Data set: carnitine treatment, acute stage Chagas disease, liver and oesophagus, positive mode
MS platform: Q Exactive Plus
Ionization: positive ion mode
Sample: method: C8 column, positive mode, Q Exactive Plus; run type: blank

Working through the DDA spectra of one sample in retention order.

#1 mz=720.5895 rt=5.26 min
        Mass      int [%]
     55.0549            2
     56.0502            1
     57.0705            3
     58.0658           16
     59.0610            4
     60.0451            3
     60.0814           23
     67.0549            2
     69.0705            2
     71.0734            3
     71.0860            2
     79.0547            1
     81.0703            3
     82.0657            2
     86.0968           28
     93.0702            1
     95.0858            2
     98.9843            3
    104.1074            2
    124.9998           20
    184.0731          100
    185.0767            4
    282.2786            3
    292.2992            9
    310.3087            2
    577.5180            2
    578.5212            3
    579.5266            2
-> ether phosphatidylcholine; PC O-32:0; C40H82NO7P; [M+H]+.
Assigned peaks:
  58.0658: C3H8N+
  60.0814: C3H10N+
  86.0968: C5H12N+
  124.9998: C2H6O4P+
  184.0731: C5H15NO4P+

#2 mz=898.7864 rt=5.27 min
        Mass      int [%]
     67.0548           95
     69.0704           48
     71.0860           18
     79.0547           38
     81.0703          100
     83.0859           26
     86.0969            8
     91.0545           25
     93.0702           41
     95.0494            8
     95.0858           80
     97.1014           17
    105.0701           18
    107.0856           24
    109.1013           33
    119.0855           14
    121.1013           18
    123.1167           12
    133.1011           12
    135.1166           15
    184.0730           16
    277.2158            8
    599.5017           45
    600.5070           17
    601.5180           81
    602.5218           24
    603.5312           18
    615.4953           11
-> Level 3: TG 54:5 | C57H100O6 | [M+NH4]+.
Assigned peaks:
  67.0548: C5H7+
  69.0704: C5H9+
  71.0860: C5H11+
  79.0547: C6H7+
  81.0703: C6H9+
  83.0859: C6H11+
  91.0545: C7H7+
  93.0702: C7H9+
  95.0494: C6H7O+
  95.0858: C7H11+
  97.1014: C7H13+
  105.0701: C8H9+
  107.0856: C8H11+
  109.1013: C8H13+
  119.0855: C9H11+
  121.1013: C9H13+
  123.1167: C9H15+
  133.1011: C10H13+
  135.1166: C10H15+
  277.2158: C18H29O2+
  601.5180: C39H69O4+

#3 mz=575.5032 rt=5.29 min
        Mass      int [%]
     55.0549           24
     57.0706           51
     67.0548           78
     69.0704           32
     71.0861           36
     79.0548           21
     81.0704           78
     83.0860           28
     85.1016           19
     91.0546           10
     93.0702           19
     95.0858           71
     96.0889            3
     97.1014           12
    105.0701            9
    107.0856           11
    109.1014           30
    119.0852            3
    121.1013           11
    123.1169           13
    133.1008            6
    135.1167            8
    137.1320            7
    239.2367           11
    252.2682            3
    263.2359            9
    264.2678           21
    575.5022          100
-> The ion is C37H67O4+.
Assigned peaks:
  55.0549: C4H7+
  57.0706: C4H9+
  67.0548: C5H7+
  69.0704: C5H9+
  71.0861: C5H11+
  79.0548: C6H7+
  81.0704: C6H9+
  83.0860: C6H11+
  85.1016: C6H13+
  91.0546: C7H7+
  93.0702: C7H9+
  95.0858: C7H11+
  97.1014: C7H13+
  105.0701: C8H9+
  107.0856: C8H11+
  109.1014: C8H13+
  121.1013: C9H13+
  123.1169: C9H15+
  133.1008: C10H13+
  135.1167: C10H15+
  137.1320: C10H17+
  239.2367: C16H31O+
  575.5022: precursor
